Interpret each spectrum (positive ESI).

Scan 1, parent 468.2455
+ (<10%): [197.129 [C10H17N2O2+], 115.087, 110.072, 86.097 [C5H12N+]]
++ (10-40%): [227.104 [C10H15N2O4+], 147.077 [C5H11N2O3+]]
+++ (>40%): [244.130 [C10H18N3O4+], 70.066 [C4H8N+]]
The ion is C21H34N5O7+. Likely class: Polypeptides. Confidence 1.00. Observed at 438 s.

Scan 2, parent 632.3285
+ (<10%): [321.144, 245.114, 227.103 [C10H15N2O4+], 225.135, 199.108, 162.103 [C9H12N3+], 156.077 [C6H10N3O2+], 136.077 [C8H10NO+], 127.039, 102.055 [C4H8NO2+], 97.029, 85.029 [C4H5O2+], 84.081 [C5H10N+], 84.045 [C4H6NO+], 72.082 [C4H10N+]]
++ (10-40%): [293.150 [C15H21N2O4+], 130.087 [C6H12NO2+], 116.071 [C5H10NO2+], 110.072 [C5H8N3+], 86.097 [C5H12N+]]
+++ (>40%): [213.124 [C10H17N2O3+], 70.066 [C4H8N+]]
The ion is C31H46N5O9+. Confidence 0.98. Observed at 438 s.

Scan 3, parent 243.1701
+ (<10%): [170.097, 144.103 [C7H14NO2+ loss of C5H9NO], 141.066 [C6H9N2O2+], 132.102 [C6H14NO2+], 130.087 [C6H12NO2+], 130.050, 129.066 [C5H9N2O2+], 105.070, 102.056 [C4H8NO2+], 84.082 [C5H10N+]]
++ (10-40%): [225.124, 147.077 [C5H11N2O3+ loss of C7H12], 116.071 [C5H10NO2+], 84.045 [C4H6NO+], 70.066 [C4H8N+]]
+++ (>40%): [197.129 [C10H17N2O2+ loss of C2H6O], 86.097 [C5H12N+]]
The ion is C12H23N2O3+. Likely class: Carboxylic acids and derivatives. Confidence 0.95. Observed at 438 s.

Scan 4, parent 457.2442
+ (<10%): [439.156, 344.182, 295.072, 245.130 [C14H17N2O2+], 227.103, 144.102 [C7H14NO2+], 136.076 [C8H10NO+], 128.071 [C6H10NO2+], 120.081 [C8H10N+], 110.072 [C5H8N3+], 84.045 [C4H6NO+], 81.034, 72.082 [C4H10N+]]
++ (10-40%): [373.177 [C20H25N2O5+ loss of C4H8N2], 229.156 [C11H21N2O3+], 217.135 [C13H17N2O+], 211.145 [C11H19N2O2+], 183.150 [C10H19N2O+], 116.071 [C5H10NO2+], 86.097 [C5H12N+]]
+++ (>40%): [213.124 [C10H17N2O3+], 70.066 [C4H8N+]]
Likely formula C24H32N4O5 ([M+H]+, ion C24H33N4O5+). Likely class: Polypeptides. Confidence 0.96. Observed at 438 s.
Candidates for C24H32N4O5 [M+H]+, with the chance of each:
O=C(NC(Cc1ccccc1)C(=O)N1CCCC1C(=O)N1CCCC1C(=O)O)C1CCCN1 (in silico) (11%)
NC(Cc1ccccc1)C(=O)N1CCCC1C(=O)N1CCCC1C(=O)N1CCCC1C(=O)O (in silico) (6%)
none of these (83%)

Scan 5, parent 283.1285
+ (<10%): [266.139, 170.043, 154.087 [C8H12NO2+], 154.050 [C7H8NO3+], 137.060 [C8H9O2+], 81.034 [C5H5O+]]
++ (10-40%): [265.156, 265.121, 237.124 [C12H17N2O3+ loss of CH2O2], 237.092, 197.128, 197.093 [C9H13N2O3+ loss of C4H6O2], 195.113 [C10H15N2O2+ loss of C3H4O3], 193.099 [C10H13N2O2+ loss of C3H6O3], 180.122, 177.103 [C10H13N2O+], 121.029 [C7H5O2+], 112.040 [C5H6NO2+], 96.045 [C5H6NO+], 86.097 [C5H12N+], 70.066 [C4H8N+]]
+++ (>40%): [283.131 [precursor]]
Best ion formula, uncertain: C13H19N2O5+. Confidence 0.72. Observed at 439 s.

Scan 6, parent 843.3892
+ (<10%): [572.275, 488.250, 391.200, 354.179 [C15H24N5O5+], 338.135, 246.117, 217.135 [C13H17N2O+], 209.093 [C10H13N2O3+], 147.077 [C5H11N2O3+], 136.076 [C8H10NO+], 115.087 [C5H11N2O+], 110.072, 86.097]
++ (10-40%): [453.200, 356.146, 245.110 [C5H17N4O7+], 227.103 [C10H15N2O4+], 226.119 [C10H16N3O3+], 199.108 [C9H15N2O3+], 120.081 [C8H10N+]]
+++ (>40%): [244.130 [C10H18N3O4+], 70.066 [C4H8N+]]
Likely formula C39H54N8O13 ([M+H]+, ion C39H55N8O13+). Confidence 0.99. Observed at 439 s.

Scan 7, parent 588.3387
+ (<10%): [136.076 [C8H10NO+], 110.072, 72.082 [C4H10N+]]
++ (10-40%): [263.140 [C14H19N2O3+], 235.145 [C13H19N2O2+], 116.071 [C5H10NO2+], 86.097 [C5H12N+], 70.066 [C4H8N+]]
+++ (>40%): [213.124 [C10H17N2O3+]]
The ion is C30H46N5O7+. Likely class: Polypeptides. Confidence 1.00. Observed at 439 s.

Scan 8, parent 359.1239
+ (<10%): [342.137, 331.128, 213.124, 208.061 [C10H10NO4+], 201.124, 189.123, 120.081 [C8H10N+], 96.045 [C5H6NO+], 81.034 [C5H5O+]]
++ (10-40%): [341.107, 245.131, 197.130, 171.113, 143.118, 116.071 [C5H10NO2+], 115.087 [C5H11N2O+]]
+++ (>40%): [359.124 [precursor], 217.134, 153.055 [C8H9O3+], 86.097 [C5H12N+], 72.082 [C4H10N+], 70.066 [C4H8N+]]
Formula C18H18N2O6 ([M+H]+), rings plus double bonds: 11. No structure assigned. Observed at 440 s.

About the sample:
Source given for the study: cereal vinegar sediment (food)
Instrument: Q Exactive HF-X
Preparation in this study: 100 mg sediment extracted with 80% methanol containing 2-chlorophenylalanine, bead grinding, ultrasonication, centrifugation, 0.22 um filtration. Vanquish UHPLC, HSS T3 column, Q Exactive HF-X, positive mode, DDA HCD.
Method: positive mode, HSS T3, Q Exactive HF-X
Extract: 80% methanol
Material: cereal vinegar sediment
Project: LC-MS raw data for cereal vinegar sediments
